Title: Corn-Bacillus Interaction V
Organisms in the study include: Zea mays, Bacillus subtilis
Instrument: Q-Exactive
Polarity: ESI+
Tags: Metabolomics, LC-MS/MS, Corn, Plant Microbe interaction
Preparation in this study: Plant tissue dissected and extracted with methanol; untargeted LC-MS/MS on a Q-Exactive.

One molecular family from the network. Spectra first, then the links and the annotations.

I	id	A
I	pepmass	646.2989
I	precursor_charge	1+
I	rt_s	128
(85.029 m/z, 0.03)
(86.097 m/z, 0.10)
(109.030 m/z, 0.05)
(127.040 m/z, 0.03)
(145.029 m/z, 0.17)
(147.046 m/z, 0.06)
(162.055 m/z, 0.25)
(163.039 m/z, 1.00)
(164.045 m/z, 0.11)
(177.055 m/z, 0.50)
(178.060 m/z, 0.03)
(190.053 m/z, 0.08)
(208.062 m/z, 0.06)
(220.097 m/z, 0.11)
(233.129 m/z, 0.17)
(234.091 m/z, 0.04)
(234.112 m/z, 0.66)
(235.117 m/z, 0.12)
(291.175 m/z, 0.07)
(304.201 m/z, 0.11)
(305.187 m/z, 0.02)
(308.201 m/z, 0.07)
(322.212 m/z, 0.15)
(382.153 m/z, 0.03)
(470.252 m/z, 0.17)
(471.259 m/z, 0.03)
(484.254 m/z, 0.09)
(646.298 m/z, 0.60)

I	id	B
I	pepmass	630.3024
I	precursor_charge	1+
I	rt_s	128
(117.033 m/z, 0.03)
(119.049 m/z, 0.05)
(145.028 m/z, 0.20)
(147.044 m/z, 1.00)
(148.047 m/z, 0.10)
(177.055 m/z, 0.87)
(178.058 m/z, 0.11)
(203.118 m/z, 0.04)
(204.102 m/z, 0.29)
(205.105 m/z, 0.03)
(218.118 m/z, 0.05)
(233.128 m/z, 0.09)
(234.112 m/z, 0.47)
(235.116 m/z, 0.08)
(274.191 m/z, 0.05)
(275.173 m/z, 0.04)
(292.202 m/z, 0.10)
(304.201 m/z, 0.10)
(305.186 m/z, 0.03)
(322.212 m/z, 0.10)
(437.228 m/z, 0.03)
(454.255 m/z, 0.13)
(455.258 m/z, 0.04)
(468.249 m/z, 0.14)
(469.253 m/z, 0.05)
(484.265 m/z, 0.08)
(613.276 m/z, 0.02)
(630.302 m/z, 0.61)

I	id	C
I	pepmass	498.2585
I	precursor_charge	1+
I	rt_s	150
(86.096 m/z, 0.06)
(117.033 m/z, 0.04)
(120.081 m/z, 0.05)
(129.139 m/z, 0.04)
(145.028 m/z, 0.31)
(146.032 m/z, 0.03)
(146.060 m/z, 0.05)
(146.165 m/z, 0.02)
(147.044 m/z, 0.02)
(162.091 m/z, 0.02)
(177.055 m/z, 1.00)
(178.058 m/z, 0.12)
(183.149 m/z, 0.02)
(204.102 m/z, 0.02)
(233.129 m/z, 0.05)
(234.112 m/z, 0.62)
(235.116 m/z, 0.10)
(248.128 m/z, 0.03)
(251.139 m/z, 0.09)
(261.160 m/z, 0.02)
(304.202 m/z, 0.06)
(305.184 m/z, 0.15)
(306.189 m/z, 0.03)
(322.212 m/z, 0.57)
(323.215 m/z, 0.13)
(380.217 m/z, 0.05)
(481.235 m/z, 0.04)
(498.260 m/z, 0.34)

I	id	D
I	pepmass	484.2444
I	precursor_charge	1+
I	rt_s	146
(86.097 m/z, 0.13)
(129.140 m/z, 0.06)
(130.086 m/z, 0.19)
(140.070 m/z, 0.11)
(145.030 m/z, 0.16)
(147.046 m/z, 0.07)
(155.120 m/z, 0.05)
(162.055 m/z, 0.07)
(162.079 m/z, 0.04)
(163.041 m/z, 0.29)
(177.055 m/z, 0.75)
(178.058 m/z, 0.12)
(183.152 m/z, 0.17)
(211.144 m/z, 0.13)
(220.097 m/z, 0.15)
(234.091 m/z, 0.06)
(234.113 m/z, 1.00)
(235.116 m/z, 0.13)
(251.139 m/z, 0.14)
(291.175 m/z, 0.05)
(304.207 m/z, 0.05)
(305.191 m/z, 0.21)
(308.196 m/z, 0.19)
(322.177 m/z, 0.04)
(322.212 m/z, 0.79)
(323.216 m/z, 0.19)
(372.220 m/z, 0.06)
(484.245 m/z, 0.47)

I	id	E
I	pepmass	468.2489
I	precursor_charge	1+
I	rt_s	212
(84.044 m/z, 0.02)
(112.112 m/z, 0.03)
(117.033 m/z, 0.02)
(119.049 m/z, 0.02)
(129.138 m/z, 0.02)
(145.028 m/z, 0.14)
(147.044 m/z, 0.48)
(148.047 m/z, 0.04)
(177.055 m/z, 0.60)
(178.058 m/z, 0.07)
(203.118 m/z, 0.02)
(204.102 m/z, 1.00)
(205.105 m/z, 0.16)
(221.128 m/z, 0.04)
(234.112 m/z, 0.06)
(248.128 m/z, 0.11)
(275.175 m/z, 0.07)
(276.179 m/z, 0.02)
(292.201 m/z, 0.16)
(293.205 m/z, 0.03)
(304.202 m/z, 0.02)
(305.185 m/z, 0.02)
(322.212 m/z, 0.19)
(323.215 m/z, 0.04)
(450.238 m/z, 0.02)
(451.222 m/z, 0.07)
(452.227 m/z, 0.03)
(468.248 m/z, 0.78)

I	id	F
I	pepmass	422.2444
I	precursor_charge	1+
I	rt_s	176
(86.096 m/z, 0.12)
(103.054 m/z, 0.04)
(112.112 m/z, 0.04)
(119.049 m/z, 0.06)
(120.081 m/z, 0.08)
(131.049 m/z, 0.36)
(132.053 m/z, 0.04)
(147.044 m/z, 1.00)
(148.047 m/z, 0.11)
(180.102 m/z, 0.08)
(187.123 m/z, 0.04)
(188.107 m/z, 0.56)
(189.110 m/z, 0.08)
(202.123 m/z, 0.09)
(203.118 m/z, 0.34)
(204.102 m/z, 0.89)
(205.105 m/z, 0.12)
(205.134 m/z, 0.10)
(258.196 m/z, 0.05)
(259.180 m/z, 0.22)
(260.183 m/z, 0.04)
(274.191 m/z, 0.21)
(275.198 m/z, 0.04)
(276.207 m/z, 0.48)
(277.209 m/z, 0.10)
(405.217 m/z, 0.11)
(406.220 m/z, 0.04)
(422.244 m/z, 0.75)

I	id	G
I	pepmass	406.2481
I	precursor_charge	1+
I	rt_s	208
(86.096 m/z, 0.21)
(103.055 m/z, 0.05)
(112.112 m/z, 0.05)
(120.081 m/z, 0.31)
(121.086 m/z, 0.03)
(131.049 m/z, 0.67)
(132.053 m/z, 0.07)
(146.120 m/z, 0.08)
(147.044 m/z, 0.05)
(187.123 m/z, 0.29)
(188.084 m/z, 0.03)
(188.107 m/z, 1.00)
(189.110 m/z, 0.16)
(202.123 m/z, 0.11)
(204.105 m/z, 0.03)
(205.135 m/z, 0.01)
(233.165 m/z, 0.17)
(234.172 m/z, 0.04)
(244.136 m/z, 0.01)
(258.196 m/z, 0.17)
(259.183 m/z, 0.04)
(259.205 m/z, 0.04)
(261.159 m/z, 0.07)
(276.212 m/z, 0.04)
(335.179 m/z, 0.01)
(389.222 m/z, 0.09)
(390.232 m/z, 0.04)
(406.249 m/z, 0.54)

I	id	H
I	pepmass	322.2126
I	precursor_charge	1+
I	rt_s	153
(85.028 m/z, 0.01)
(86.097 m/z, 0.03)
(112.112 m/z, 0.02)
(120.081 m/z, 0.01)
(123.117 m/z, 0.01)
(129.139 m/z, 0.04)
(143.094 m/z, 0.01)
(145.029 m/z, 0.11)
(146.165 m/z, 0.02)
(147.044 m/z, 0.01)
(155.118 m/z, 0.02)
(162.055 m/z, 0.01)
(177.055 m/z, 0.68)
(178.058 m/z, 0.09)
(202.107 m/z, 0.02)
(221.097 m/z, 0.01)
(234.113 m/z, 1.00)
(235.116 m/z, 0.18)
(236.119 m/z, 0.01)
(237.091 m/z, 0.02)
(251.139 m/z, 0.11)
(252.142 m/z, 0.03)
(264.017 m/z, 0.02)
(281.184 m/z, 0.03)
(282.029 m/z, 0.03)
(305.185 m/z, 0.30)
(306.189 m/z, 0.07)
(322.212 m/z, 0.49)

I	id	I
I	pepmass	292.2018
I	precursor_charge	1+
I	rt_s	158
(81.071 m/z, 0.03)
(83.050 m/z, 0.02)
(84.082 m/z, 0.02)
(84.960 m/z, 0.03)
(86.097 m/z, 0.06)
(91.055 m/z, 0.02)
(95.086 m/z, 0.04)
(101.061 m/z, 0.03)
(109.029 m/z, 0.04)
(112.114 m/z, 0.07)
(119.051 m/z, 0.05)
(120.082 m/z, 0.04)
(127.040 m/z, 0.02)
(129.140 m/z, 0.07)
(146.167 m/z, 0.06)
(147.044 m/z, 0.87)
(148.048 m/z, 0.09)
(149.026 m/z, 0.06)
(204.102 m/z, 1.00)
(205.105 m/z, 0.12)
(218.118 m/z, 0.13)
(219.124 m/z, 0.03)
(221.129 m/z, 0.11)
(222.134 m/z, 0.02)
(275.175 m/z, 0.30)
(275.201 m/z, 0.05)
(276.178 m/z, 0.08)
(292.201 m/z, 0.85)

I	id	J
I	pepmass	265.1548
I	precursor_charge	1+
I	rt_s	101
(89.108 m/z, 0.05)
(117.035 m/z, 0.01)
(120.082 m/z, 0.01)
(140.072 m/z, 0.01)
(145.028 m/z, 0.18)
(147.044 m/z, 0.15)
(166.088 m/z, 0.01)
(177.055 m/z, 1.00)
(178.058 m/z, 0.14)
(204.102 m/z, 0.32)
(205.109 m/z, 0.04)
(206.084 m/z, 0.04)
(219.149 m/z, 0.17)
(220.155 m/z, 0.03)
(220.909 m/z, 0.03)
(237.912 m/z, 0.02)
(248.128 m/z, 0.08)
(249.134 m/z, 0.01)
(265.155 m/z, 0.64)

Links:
C - D: 14.014 (+CH2)
C - H: 176.046 (+C10H8O3)
A - D: 162.054 (+C6H10O5)
H - I: 30.011 (+CH2O)
A - B: 15.996 (+O)
B - E: 162.053 (+C6H10O5)
E - F: 46.005 (+CH2O2)
E - J: 203.094 (+C12H13NO2)
F - G: 15.996 (+O)

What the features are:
C: Level 3: C27H35N3O6 | [M+H]+ | Di-feruloyl-spermidine or isomer | COc1cc(C=CC(=O)NCCCCNCCCNC(=O)C=Cc2ccc(O)c(OC)c2)ccc1O. Class: Benzenoids > Phenols.
D: Composition C26H34N3O6+; not identified further.
H: Composition C17H28N3O3+; not identified further. Likely class: Phenols.
A: C32H44N3O11+; most likely C32H43N3O11 as [M+H]+. No structure assigned.
I: Composition C16H26N3O2+; not identified further.
B: C32H44N3O10+; most likely C32H43N3O10 as [M+H]+. No structure assigned. Likely class: Cinnamic acids and derivatives.
E: Composition C26H34N3O5+; not identified further. Likely class: Cinnamic acids and derivatives.
F: Ion formula probably C25H32N3O3+.
J: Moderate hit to Feruloylputrescine, COc1cc(C=CC(=O)NCCCCN)ccc1O; C14H20N2O3 as [M+H]+. The formula is firmer than the structure.
G: C25H32N3O2+; most likely C25H31N3O2 as [M+H]+. No structure assigned.
